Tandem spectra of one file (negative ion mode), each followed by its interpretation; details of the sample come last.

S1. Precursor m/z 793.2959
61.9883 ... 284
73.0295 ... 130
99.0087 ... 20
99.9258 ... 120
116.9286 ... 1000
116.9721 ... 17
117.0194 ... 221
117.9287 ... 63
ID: Unassigned. Collision energy 27.5.

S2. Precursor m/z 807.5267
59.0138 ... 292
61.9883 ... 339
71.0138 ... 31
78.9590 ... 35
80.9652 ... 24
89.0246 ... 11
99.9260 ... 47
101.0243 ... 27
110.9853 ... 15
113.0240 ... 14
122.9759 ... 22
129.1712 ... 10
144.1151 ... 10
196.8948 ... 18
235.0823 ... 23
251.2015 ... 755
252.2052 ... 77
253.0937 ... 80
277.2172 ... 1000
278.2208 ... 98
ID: No annotation. Collision energy 27.5.

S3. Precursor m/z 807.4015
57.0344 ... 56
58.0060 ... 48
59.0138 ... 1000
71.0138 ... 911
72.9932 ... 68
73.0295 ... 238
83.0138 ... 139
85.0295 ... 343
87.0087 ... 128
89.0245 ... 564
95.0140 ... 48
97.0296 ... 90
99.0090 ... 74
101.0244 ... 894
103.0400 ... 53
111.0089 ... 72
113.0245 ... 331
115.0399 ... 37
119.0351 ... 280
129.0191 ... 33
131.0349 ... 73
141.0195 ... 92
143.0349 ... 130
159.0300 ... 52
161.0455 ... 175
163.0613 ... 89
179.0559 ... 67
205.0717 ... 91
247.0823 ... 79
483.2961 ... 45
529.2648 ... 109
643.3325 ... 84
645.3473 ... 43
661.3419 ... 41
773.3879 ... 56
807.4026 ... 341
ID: Likely formula C38H64O18 ([M-H]-, ion C38H63O18-). Class: Prenol lipids. Collision energy 27.5.
Annotated peaks: 57.0344 C3H5O-; 59.0138 C2H3O2-; 71.0138 C3H3O2-; 72.9932 C2HO3-; 73.0295 C3H5O2-; 83.0138 C4H3O2-; 85.0295 C4H5O2-; 87.0087 C3H3O3-; 89.0245 C3H5O3-; 95.0140 C5H3O2-; 97.0296 C5H5O2-; 99.0090 C4H3O3-; 101.0244 C4H5O3-; 103.0400 C4H7O3-; 111.0089 C5H3O3-; 113.0245 C5H5O3-; 119.0351 C4H7O4-; 131.0349 C5H7O4-; 141.0195 C6H5O4-; 143.0349 C6H7O4-; 159.0300 C6H7O5-; 161.0455 C6H9O5-; 163.0613 C6H11O5-; 179.0559 C6H11O6-; 205.0717 C8H13O6-; 247.0823 C10H15O7-; 483.2961 C26H43O8-; 807.4026 C38H63O18- precursor

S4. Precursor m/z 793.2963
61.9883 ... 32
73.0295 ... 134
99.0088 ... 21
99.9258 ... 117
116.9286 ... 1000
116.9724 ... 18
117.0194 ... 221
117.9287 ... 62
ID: No confident match or formula. Collision energy 27.5.

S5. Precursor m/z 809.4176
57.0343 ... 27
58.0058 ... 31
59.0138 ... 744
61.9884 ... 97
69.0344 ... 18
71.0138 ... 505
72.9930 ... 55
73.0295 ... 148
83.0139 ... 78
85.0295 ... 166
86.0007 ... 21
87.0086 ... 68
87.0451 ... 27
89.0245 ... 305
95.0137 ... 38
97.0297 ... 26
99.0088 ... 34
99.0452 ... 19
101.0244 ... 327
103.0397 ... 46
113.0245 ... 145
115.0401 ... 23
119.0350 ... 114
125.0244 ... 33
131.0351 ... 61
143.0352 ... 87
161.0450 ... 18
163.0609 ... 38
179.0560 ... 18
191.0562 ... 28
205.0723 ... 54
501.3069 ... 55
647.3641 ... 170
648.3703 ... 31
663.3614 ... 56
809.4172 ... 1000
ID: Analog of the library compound (CC1OC(OC2C(CO)OC(OC3CCC4(C)C5CCC(C)(C(CO)OC6OC(CO)C(O)C(O)C6O)CC5=CCC4C3(C)C)C(O)C2O)C(O)C(O)C1O); mass difference +18.0106, +H2O. That gives C38H65O18-. Probably water added: a hydrated form, or a less dehydrated ion of the same compound; the site is not known. The scaffold is a hypothesis. Collision energy 27.5.
Annotated peaks: 57.0343 C3H5O-; 59.0138 C2H3O2-; 69.0344 C4H5O-; 71.0138 C3H3O2-; 72.9930 C2HO3-; 73.0295 C3H5O2-; 83.0139 C4H3O2-; 85.0295 C4H5O2-; 87.0086 C3H3O3-; 87.0451 C4H7O2-; 89.0245 C3H5O3-; 95.0137 C5H3O2-; 97.0297 C5H5O2-; 99.0088 C4H3O3-; 101.0244 C4H5O3-; 103.0397 C4H7O3-; 113.0245 C5H5O3-; 115.0401 C5H7O3-; 119.0350 C4H7O4-; 125.0244 C6H5O3-; 131.0351 C5H7O4-; 143.0352 C6H7O4-; 161.0450 C6H9O5-; 163.0609 C6H11O5-; 179.0560 C6H11O6-; 501.3069 C26H45O9-; 663.3614 C32H55O14-; 809.4172 C38H65O18- precursor

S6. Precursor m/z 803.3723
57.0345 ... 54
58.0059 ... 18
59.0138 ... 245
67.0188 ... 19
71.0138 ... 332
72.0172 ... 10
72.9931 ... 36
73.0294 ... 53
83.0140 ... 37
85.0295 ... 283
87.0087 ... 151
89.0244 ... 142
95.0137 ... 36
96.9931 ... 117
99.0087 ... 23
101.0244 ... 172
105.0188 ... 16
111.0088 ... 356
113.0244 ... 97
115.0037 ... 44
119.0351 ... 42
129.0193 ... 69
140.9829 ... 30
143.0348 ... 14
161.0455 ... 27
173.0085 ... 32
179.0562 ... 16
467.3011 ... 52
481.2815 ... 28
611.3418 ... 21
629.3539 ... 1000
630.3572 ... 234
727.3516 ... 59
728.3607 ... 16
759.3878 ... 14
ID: Likely formula C38H60O18 ([M-H]-, ion C38H59O18-). Collision energy 27.5.
Annotated peaks: 57.0345 C3H5O-; 59.0138 C2H3O2-; 71.0138 C3H3O2-; 73.0294 C3H5O2-; 85.0295 C4H5O2-; 87.0087 C3H3O3-; 89.0244 C3H5O3-; 96.9931 C4HO3-; 101.0244 C4H5O3-; 111.0088 C5H3O3-; 113.0244 C5H5O3-; 115.0037 C4H3O4-; 119.0351 C4H7O4-; 129.0193 C5H5O4-; 629.3539 C32H53O12-

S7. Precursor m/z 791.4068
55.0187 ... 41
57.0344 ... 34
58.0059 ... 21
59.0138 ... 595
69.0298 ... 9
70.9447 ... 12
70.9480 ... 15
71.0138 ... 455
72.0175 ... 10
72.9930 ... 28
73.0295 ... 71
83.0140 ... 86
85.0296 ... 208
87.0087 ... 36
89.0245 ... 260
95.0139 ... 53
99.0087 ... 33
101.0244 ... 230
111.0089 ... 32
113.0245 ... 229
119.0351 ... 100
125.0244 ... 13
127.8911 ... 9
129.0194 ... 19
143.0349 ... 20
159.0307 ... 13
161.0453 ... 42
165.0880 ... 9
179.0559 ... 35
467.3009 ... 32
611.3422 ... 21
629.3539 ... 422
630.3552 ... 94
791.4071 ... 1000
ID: Likely formula C38H64O17 ([M-H]-, ion C38H63O17-). Class: Prenol lipids. Collision energy 27.5.
Candidates for C38H64O17 [M-H]-, with the chance of each: CC1OC(OC2C(CO)OC(OC3CCC4(C)C5CCC(C)(C(CO)OC6OC(CO)C(O)C(O)C6O)CC5=CCC4C3(C)C)C(O)C2O)C(O)C(O)C1O: 14%; something else: 86%
Annotated peaks: 55.0187 C3H3O-; 57.0344 C3H5O-; 59.0138 C2H3O2-; 71.0138 C3H3O2-; 72.9930 C2HO3-; 73.0295 C3H5O2-; 83.0140 C4H3O2-; 85.0296 C4H5O2-; 87.0087 C3H3O3-; 89.0245 C3H5O3-; 95.0139 C5H3O2-; 99.0087 C4H3O3-; 101.0244 C4H5O3-; 111.0089 C5H3O3-; 113.0245 C5H5O3-; 119.0351 C4H7O4-; 161.0453 C6H9O5-; 179.0559 C6H11O6-; 629.3539 C32H53O12-; 791.4071 C38H63O17- precursor

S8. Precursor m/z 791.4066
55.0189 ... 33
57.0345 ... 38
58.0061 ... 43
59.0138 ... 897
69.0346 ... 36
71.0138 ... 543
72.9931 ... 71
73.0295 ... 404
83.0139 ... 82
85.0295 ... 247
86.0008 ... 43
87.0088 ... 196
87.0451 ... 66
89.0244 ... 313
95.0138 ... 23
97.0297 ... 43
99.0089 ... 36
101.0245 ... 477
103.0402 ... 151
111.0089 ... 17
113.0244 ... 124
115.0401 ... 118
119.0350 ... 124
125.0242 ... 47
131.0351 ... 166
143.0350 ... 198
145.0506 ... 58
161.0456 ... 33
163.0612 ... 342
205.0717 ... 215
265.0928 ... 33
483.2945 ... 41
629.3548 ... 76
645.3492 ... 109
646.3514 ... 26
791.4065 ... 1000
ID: Likely formula C38H64O17 ([M-H]-, ion C38H63O17-). Class: Prenol lipids. Collision energy 27.5.
Candidates for C38H64O17 [M-H]-, with the chance of each: CC1OC(OC2C(CO)OC(OC3CCC4(C)C5CCC(C)(C(CO)OC6OC(CO)C(O)C(O)C6O)CC5=CCC4C3(C)C)C(O)C2O)C(O)C(O)C1O: 13%; something else: 87%
Annotated peaks: 57.0345 C3H5O-; 59.0138 C2H3O2-; 69.0346 C4H5O-; 71.0138 C3H3O2-; 72.9931 C2HO3-; 73.0295 C3H5O2-; 83.0139 C4H3O2-; 85.0295 C4H5O2-; 87.0088 C3H3O3-; 87.0451 C4H7O2-; 89.0244 C3H5O3-; 97.0297 C5H5O2-; 99.0089 C4H3O3-; 101.0245 C4H5O3-; 103.0402 C4H7O3-; 113.0244 C5H5O3-; 115.0401 C5H7O3-; 119.0350 C4H7O4-; 125.0242 C6H5O3-; 131.0351 C5H7O4-; 143.0350 C6H7O4-; 145.0506 C6H9O4-; 163.0612 C6H11O5-; 205.0717 C8H13O6-; 629.3548 C32H53O12-; 645.3492 C32H53O13-; 791.4065 C38H63O17- precursor

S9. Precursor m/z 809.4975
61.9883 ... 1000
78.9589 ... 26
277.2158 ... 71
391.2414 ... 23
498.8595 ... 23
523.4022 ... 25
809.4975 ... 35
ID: Unassigned. Collision energy 27.5.

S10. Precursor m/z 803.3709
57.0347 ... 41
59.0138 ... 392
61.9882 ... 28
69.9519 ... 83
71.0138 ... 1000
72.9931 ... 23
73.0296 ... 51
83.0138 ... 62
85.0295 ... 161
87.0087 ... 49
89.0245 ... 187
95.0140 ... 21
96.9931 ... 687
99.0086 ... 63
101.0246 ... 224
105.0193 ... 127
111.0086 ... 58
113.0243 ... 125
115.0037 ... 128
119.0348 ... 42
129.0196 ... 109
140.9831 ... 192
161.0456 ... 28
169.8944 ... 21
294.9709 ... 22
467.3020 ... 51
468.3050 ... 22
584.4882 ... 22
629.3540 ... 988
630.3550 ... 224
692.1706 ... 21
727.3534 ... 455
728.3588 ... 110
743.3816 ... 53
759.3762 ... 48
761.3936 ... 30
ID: Likely formula C38H60O18 ([M-H]-, ion C38H59O18-). Collision energy 27.5.
Annotated peaks: 57.0347 C3H5O-; 59.0138 C2H3O2-; 71.0138 C3H3O2-; 73.0296 C3H5O2-; 83.0138 C4H3O2-; 85.0295 C4H5O2-; 87.0087 C3H3O3-; 89.0245 C3H5O3-; 96.9931 C4HO3-; 99.0086 C4H3O3-; 101.0246 C4H5O3-; 105.0193 C3H5O4-; 111.0086 C5H3O3-; 113.0243 C5H5O3-; 115.0037 C4H3O4-; 119.0348 C4H7O4-; 129.0196 C5H5O4-; 467.3020 C26H43O7-; 629.3540 C32H53O12-

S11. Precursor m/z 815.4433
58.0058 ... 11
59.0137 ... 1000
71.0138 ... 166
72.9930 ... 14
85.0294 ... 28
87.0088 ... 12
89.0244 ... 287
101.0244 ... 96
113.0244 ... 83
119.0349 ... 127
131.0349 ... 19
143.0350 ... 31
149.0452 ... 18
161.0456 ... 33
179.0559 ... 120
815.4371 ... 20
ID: Composition C41H67O16-; not identified further. Class: Steroids and steroid derivatives. Collision energy 27.5.
Candidates for C40H66O14 [M+HCOO]-, with the chance of each: CC(COC1OC(CO)C(O)C(O)C1O)=C(C)CC(O)C(C)C1CCC2C3C(O)C=C4CC(OC5OC(CO)C(O)C(O)C5O)CCC4(C)C3CCC12C: 9%; CC(COC1OC(CO)C(O)C(O)C1O)=C(C)CC(O)C(C)C1CCC2C3CC=C4CC(OC5OC(CO)C(O)C(O)C5O)CC(O)C4(C)C3CCC12C (in silico): 3%; something else: 88%
Annotated peaks: 59.0137 C2H3O2-; 71.0138 C3H3O2-; 89.0244 C3H5O3-; 101.0244 C4H5O3-; 113.0244 C5H5O3-; 119.0349 C4H7O4-; 179.0559 C6H11O6-; 815.4371 C41H67O16- precursor

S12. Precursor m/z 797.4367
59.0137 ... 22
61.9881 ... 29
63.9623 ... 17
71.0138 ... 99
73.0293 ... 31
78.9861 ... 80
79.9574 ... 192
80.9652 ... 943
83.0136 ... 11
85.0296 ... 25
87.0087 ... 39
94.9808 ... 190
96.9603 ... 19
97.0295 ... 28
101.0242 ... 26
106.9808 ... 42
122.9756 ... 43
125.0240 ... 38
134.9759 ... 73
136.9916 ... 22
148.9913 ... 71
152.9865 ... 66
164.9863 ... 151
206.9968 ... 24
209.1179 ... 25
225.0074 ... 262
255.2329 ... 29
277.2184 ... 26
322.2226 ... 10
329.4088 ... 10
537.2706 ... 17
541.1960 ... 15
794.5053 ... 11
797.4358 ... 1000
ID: No confident match or formula. Collision energy 27.5.

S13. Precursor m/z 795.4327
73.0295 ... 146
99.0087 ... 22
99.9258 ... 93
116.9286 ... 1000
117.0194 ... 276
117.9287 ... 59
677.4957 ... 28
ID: Not annotated. Collision energy 27.5.

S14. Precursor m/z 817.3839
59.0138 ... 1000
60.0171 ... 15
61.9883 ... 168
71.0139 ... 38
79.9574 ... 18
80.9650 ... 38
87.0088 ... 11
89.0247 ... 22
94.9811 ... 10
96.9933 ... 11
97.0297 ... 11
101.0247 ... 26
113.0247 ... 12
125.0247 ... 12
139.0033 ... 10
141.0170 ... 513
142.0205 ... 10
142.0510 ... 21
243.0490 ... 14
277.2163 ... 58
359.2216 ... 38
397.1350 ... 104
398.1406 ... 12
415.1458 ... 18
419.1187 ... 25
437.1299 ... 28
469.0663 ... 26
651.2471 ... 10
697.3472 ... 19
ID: Not annotated. Collision energy 27.5.

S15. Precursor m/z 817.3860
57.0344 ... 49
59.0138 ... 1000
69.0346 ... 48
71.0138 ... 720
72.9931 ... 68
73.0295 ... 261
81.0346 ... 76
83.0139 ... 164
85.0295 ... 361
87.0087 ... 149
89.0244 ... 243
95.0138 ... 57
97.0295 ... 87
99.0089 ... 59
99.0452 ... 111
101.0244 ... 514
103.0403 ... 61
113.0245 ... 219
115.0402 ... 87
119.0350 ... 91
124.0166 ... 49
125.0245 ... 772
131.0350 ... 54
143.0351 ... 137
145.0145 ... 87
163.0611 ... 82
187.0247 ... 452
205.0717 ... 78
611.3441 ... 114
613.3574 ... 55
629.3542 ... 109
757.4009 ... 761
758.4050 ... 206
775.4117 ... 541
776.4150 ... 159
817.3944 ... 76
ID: Likely formula C39H62O18 ([M-H]-, ion C39H61O18-). Collision energy 27.5.
Annotated peaks: 57.0344 C3H5O-; 59.0138 C2H3O2-; 69.0346 C4H5O-; 71.0138 C3H3O2-; 72.9931 C2HO3-; 73.0295 C3H5O2-; 81.0346 C5H5O-; 83.0139 C4H3O2-; 85.0295 C4H5O2-; 87.0087 C3H3O3-; 89.0244 C3H5O3-; 95.0138 C5H3O2-; 97.0295 C5H5O2-; 99.0089 C4H3O3-; 99.0452 C5H7O2-; 101.0244 C4H5O3-; 103.0403 C4H7O3-; 113.0245 C5H5O3-; 115.0402 C5H7O3-; 119.0350 C4H7O4-; 125.0245 C6H5O3-; 131.0350 C5H7O4-; 143.0351 C6H7O4-; 145.0145 C5H5O5-; 163.0611 C6H11O5-; 187.0247 C7H7O6-; 205.0717 C8H13O6-; 611.3441 C32H51O11-; 629.3542 C32H53O12-; 817.3944 C39H61O18- precursor

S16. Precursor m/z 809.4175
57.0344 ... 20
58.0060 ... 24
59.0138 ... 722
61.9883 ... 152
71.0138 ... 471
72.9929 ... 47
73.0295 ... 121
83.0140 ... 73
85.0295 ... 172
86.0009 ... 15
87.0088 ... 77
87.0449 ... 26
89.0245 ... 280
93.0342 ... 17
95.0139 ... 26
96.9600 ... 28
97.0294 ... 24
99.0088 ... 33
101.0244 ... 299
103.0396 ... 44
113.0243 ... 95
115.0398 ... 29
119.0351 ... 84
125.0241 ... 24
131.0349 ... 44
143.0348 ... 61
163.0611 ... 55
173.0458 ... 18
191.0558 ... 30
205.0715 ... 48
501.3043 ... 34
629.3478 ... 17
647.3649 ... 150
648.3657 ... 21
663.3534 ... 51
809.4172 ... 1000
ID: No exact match. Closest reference: a known compound, CC1OC(OC2C(CO)OC(OC3CCC4(C)C5CCC(C)(C(CO)OC6OC(CO)C(O)C(O)C6O)CC5=CCC4C3(C)C)C(O)C2O)C(O)C(O)C1O ([M-H]- 791.4071), shifted by +18.0106 (+H2O). Ion formula C38H65O18-. Treat the relationship as a lead only. Collision energy 27.5.
Annotated peaks: 57.0344 C3H5O-; 59.0138 C2H3O2-; 71.0138 C3H3O2-; 72.9929 C2HO3-; 73.0295 C3H5O2-; 83.0140 C4H3O2-; 85.0295 C4H5O2-; 87.0088 C3H3O3-; 87.0449 C4H7O2-; 89.0245 C3H5O3-; 95.0139 C5H3O2-; 97.0294 C5H5O2-; 99.0088 C4H3O3-; 101.0244 C4H5O3-; 103.0396 C4H7O3-; 113.0243 C5H5O3-; 115.0398 C5H7O3-; 119.0351 C4H7O4-; 125.0241 C6H5O3-; 131.0349 C5H7O4-; 143.0348 C6H7O4-; 163.0611 C6H11O5-; 809.4172 C38H65O18- precursor

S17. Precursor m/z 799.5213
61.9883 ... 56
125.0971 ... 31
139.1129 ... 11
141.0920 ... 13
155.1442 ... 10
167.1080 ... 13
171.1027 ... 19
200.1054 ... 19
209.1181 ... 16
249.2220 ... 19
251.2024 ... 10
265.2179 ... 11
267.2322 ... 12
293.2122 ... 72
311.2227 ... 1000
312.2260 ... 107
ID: Not annotated. Collision energy 27.5.

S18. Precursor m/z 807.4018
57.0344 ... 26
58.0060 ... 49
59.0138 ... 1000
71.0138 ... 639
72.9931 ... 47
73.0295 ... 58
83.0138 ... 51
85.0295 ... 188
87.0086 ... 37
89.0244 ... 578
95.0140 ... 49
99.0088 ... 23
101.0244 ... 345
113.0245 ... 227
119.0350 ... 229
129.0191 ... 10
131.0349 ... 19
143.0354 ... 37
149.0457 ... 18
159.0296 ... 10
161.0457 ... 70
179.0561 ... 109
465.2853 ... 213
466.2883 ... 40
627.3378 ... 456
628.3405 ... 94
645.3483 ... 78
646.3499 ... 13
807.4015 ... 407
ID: Likely formula C38H64O18 ([M-H]-, ion C38H63O18-). Class: Prenol lipids. Collision energy 27.5.
Annotated peaks: 59.0138 C2H3O2-; 71.0138 C3H3O2-; 72.9931 C2HO3-; 73.0295 C3H5O2-; 83.0138 C4H3O2-; 85.0295 C4H5O2-; 89.0244 C3H5O3-; 95.0140 C5H3O2-; 101.0244 C4H5O3-; 113.0245 C5H5O3-; 119.0350 C4H7O4-; 161.0457 C6H9O5-; 179.0561 C6H11O6-; 807.4015 C38H63O18- precursor

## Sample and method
Species named by the depositors: Lycium chinense
MS platform: Q Exactive
Study: Reference metabolome of Lycium chinense, several tissues, redundant spectra removed
